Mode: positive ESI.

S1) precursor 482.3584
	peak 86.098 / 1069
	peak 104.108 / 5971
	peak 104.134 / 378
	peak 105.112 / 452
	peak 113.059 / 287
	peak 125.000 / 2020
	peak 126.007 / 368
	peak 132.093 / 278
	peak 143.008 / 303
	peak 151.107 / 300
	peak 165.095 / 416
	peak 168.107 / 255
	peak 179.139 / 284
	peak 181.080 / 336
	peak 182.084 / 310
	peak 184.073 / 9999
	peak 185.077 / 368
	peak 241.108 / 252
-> [M+H]+ of C24H52NO6P. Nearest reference: LPC O-16:0; the fit is partial. Elutes at 6.8 min.
Peak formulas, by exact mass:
m/z 125.000 C2H6O4P+
m/z 104.108 C5H14NO+

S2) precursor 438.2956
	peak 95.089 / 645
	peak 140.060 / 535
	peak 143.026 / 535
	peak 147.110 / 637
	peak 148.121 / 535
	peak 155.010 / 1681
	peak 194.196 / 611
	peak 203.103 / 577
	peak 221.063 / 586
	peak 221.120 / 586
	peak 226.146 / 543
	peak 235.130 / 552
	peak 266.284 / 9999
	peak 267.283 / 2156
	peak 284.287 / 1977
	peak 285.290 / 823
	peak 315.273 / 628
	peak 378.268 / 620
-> Likely formula C21H44NO6P ([M+H]+, ion C21H45NO6P+). Confidence 0.92. Elutes at 6.8 min.
Peak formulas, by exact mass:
m/z 266.284 C18H36N+
m/z 235.130 C14H19O3+
m/z 155.010 C3H8O5P+

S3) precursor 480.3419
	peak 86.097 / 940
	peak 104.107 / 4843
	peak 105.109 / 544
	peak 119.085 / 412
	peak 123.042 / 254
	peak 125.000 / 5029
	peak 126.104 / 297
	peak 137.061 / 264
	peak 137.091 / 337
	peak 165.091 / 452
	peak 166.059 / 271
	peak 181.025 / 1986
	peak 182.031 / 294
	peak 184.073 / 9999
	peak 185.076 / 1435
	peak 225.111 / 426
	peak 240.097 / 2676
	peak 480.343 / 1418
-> Ion formula C24H51NO6P+; adduct and structure open. Confidence 1.00. Elutes at 6.9 min.
Peak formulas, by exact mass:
m/z 480.343 precursor
m/z 240.097 C8H19NO5P+
m/z 181.025 C5H10O5P+
m/z 165.091 C10H13O2+
m/z 125.000 C2H6O4P+
m/z 119.085 C9H11+
m/z 104.107 C5H14NO+
m/z 86.097 C5H12N+

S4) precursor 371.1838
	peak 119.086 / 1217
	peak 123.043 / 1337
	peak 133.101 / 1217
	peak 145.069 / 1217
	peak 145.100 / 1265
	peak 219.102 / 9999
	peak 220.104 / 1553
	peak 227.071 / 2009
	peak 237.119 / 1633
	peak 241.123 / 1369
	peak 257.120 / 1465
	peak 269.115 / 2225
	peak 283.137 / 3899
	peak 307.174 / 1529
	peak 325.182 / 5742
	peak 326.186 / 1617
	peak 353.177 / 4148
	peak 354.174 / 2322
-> Ion formula C22H27O5+; adduct and structure open. Confidence 0.98. Elutes at 7.1 min.
Peak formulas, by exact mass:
m/z 353.177 C22H25O4+ loss of H2O
m/z 269.115 C17H17O3+
m/z 241.123 C16H17O2+
m/z 227.071 C14H11O3+
m/z 219.102 C13H15O3+
m/z 145.100 C11H13+
m/z 133.101 C10H13+
m/z 123.043 C7H7O2+
m/z 119.086 C9H11+

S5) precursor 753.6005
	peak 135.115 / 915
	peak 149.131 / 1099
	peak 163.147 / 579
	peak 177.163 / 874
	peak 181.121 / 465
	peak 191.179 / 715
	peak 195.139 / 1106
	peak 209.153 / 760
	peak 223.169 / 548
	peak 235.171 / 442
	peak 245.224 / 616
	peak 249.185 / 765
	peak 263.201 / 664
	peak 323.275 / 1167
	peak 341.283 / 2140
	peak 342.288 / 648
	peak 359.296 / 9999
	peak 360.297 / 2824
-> Ion formula C48H81O6+; adduct and structure open. Confidence 1.00. Elutes at 7.3 min.
Peak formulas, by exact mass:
m/z 359.296 C24H39O2+
m/z 341.283 C24H37O+
m/z 323.275 C24H35+
m/z 263.201 C17H27O2+
m/z 249.185 C16H25O2+
m/z 245.224 C18H29+
m/z 235.171 C15H23O2+
m/z 223.169 C14H23O2+
m/z 209.153 C13H21O2+
m/z 195.139 C12H19O2+
m/z 191.179 C14H23+
m/z 181.121 C11H17O2+
m/z 177.163 C13H21+
m/z 163.147 C12H19+
m/z 149.131 C11H17+
m/z 135.115 C10H15+

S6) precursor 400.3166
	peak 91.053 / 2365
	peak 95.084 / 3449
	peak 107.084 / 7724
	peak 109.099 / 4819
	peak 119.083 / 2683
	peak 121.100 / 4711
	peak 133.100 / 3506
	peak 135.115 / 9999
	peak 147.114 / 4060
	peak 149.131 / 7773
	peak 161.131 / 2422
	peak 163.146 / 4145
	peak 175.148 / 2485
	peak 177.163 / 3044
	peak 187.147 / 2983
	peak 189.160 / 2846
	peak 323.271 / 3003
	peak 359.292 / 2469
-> Best ion formula, uncertain: C26H42NO2+. Another ion of the same compound would help confirm this. Confidence 0.53. Elutes at 7.3 min.
Peak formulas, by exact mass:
m/z 359.292 C24H39O2+ loss of C2H3N
m/z 323.271 C24H35+ loss of C2H7NO2
m/z 187.147 C14H19+
m/z 177.163 C13H21+
m/z 175.148 C13H19+
m/z 163.146 C12H19+
m/z 161.131 C12H17+
m/z 149.131 C11H17+
m/z 135.115 C10H15+
m/z 133.100 C10H13+
m/z 121.100 C9H13+
m/z 107.084 C8H11+
m/z 95.084 C7H11+
m/z 91.053 C7H7+

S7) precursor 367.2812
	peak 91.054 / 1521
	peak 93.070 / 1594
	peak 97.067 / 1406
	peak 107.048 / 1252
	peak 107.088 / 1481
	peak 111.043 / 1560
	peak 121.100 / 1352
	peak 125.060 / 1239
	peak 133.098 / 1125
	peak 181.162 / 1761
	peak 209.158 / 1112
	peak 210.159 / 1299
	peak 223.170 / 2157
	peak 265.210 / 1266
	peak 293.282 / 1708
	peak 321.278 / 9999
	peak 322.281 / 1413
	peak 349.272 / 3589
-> Ion formula C22H39O4+; adduct and structure open. Confidence 0.92. Elutes at 7.4 min.
Peak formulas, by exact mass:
m/z 349.272 C22H37O3+ loss of H2O
m/z 321.278 C21H37O2+ loss of CH2O2
m/z 293.282 C20H37O+ loss of C2H2O3
m/z 223.170 C14H23O2+
m/z 125.060 C7H9O2+
m/z 121.100 C9H13+
m/z 111.043 C6H7O2+
m/z 107.048 C7H7O+
m/z 93.070 C7H9+
m/z 91.054 C7H7+

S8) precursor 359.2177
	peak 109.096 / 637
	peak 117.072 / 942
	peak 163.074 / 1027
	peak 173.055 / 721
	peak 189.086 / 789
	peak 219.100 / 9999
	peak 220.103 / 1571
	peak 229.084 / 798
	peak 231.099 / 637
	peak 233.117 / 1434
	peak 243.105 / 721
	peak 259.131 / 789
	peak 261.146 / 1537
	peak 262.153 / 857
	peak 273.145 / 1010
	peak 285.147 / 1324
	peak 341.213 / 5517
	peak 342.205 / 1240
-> Likely formula C22H30O4 ([M+H]+, ion C22H31O4+). Confidence 0.94. Elutes at 8.6 min.
Chance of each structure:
Cannabidiolic acid, C=C(C)C1CCC(C)=CC1c1c(O)cc(CCCCC)c(C(=O)O)c1O as [M+H]+ (0.38)
C=C(C)C(O)CCC(C)=CCc1c(O)cc(CCCCC)c(C(=O)O)c1O as [M+H-H2O]+ (0.05)
not listed (0.57)
Peak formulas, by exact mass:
m/z 341.213 C22H29O3+ loss of H2O
m/z 285.147 C18H21O3+ loss of C4H10O
m/z 273.145 C17H21O3+ loss of C5H10O
m/z 261.146 C16H21O3+ loss of C6H10O
m/z 259.131 C16H19O3+
m/z 233.117 C14H17O3+
m/z 231.099 C14H15O3+
m/z 229.084 C14H13O3+
m/z 219.100 C13H15O3+
m/z 163.074 C10H11O2+

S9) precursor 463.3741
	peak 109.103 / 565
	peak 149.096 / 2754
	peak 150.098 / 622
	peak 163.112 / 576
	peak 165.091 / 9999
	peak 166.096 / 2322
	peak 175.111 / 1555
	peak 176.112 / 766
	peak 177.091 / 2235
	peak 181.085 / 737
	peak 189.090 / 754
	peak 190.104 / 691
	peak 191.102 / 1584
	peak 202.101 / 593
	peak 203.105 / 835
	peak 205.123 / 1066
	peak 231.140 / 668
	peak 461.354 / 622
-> Likely formula C29H50O4 ([M+H]+, ion C29H51O4+). Confidence 0.91. Elutes at 8.7 min.
Chance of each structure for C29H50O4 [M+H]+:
Cc1c(C)c2c(c(C)c1O)CCC(C)(CCCC(C)CCCC(C)(O)CCCC(C)(C)O)O2 (0.22)
Cc1c(C)c2c(c(C)c1O)CCC(C)(CCCC(C)CC(O)CC(C)CCCC(C)(C)O)O2 (0.05)
CC1=C(C)C(=O)C(CCC(C)(O)CCCC(C)CCCC(C)CCCC(C)CO)=C(C)C1=O (0.04)
not listed (0.69)
Peak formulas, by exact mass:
m/z 205.123 C13H17O2+
m/z 203.105 C13H15O2+
m/z 189.090 C12H13O2+
m/z 181.085 C10H13O3+
m/z 177.091 C11H13O2+
m/z 175.111 C12H15O+
m/z 165.091 C10H13O2+
m/z 163.112 C11H15O+
m/z 149.096 C10H13O+

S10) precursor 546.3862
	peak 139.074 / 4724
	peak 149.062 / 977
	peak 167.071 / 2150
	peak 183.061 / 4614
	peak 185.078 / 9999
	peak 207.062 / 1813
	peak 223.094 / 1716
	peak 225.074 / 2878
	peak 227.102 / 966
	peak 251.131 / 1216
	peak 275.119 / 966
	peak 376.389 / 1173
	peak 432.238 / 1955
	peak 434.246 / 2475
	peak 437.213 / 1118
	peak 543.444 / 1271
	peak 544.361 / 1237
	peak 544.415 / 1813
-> No annotation. Elutes at 9.4 min.

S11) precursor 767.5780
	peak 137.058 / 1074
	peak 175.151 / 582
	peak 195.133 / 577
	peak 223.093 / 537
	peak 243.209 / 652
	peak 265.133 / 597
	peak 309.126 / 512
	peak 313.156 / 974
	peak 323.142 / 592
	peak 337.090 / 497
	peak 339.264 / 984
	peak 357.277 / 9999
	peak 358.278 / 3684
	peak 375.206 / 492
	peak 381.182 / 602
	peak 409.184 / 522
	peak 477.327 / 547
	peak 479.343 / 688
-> Ion formula C48H79O7+; adduct and structure open. Confidence 0.90. Elutes at 9.6 min.
Peak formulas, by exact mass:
m/z 381.182 C27H25O2+
m/z 375.206 C29H27+
m/z 357.277 C24H37O2+
m/z 339.264 C24H35O+
m/z 323.142 C24H19O+
m/z 313.156 C23H21O+
m/z 309.126 C23H17O+
m/z 243.209 C18H27+
m/z 223.093 C12H15O4+
m/z 137.058 C8H9O2+

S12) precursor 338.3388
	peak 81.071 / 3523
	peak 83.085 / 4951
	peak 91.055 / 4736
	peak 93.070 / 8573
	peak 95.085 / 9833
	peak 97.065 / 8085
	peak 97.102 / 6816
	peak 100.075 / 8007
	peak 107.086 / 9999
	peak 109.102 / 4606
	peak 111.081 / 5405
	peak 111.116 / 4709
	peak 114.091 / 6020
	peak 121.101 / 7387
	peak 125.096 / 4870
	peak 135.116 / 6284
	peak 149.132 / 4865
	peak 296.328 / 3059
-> C22H43NO, [M+H]+: FA 22:1 amide or an isomer (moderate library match). Elutes at 9.8 min.
Peak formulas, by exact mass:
m/z 149.132 C11H17+
m/z 135.116 C10H15+
m/z 125.096 C8H13O+
m/z 121.101 C9H13+
m/z 114.091 C6H12NO+
m/z 111.116 C8H15+
m/z 111.081 C7H11O+
m/z 109.102 C8H13+
m/z 107.086 C8H11+
m/z 100.075 C5H10NO+
m/z 97.102 C7H13+
m/z 97.065 C6H9O+
m/z 95.085 C7H11+
m/z 93.070 C7H9+
m/z 83.085 C6H11+

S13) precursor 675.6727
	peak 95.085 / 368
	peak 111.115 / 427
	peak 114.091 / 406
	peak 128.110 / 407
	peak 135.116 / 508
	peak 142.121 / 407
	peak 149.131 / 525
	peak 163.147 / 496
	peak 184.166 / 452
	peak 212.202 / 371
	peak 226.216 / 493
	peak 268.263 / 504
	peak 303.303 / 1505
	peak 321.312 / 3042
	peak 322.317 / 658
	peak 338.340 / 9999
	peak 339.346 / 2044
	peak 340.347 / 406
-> Ion formula C44H87N2O2+; adduct and structure open. Confidence 0.99. Elutes at 9.8 min.
Peak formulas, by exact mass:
m/z 338.340 C22H44NO+
m/z 321.312 C22H41O+
m/z 303.303 C22H39+
m/z 268.263 C17H34NO+
m/z 226.216 C14H28NO+
m/z 163.147 C12H19+
m/z 149.131 C11H17+
m/z 142.121 C8H16NO+
m/z 135.116 C10H15+
m/z 114.091 C6H12NO+
m/z 111.115 C8H15+

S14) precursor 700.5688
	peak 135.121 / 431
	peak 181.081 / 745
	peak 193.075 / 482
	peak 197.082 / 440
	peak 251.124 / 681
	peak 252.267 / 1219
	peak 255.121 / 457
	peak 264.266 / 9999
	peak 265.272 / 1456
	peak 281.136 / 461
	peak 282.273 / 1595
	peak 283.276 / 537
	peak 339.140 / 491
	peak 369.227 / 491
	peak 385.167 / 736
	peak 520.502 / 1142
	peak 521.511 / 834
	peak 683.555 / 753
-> Head-group and chain ions give hexosylceramide: HexCer 18:1;O2/16:0, C40H77NO8, [M+H]+. Elutes at 10.8 min.
Peak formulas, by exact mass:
m/z 521.511 C38H65+
m/z 520.502 C34H66NO2+
m/z 369.227 C20H33O6+
m/z 281.136 C15H21O5+
m/z 264.266 C18H34N+
m/z 255.121 C13H19O5+
m/z 252.267 C17H34N+

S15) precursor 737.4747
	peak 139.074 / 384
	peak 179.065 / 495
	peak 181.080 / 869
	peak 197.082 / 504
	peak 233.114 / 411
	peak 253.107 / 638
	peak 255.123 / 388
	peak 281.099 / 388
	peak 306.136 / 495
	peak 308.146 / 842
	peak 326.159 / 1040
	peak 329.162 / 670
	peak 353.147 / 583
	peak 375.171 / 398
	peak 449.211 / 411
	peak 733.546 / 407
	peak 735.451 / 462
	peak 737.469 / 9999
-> Not annotated. Elutes at 11.1 min.

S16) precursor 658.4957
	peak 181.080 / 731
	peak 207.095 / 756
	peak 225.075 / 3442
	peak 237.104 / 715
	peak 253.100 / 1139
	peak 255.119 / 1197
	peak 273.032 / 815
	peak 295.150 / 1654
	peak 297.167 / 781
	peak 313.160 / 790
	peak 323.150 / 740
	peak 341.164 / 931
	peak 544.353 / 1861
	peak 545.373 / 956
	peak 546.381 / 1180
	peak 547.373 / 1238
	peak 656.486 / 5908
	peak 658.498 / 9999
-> Unassigned. Elutes at 11.3 min.

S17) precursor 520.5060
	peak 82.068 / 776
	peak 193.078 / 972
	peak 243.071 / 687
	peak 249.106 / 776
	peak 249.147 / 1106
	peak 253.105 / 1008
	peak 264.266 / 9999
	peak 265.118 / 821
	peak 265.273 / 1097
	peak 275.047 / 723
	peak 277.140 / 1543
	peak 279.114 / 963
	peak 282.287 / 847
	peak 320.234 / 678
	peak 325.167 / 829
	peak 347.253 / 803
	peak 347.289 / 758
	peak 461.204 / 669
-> [M+H-H2O]+ of Cer 18:1;O2/16:0, C34H67NO3 (rule-based lipid annotation). Elutes at 12.5 min.
Peak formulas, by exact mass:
m/z 264.266 C18H34N+

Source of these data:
The study covers: Homo sapiens, Bacteria
MS platform: Orbitrap Fusion
Preparation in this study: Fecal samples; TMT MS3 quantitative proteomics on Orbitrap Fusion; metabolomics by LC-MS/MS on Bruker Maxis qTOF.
Study design: Fecal samples from patients with ulcerative colitis of varying endoscopic severity were profiled by metabolomics and TMT metaproteomics. The design compares severity groups (UC 1 to 5) based on clinical endoscopic scores.
Dataset: UC Severity Multiomics MSV000082094
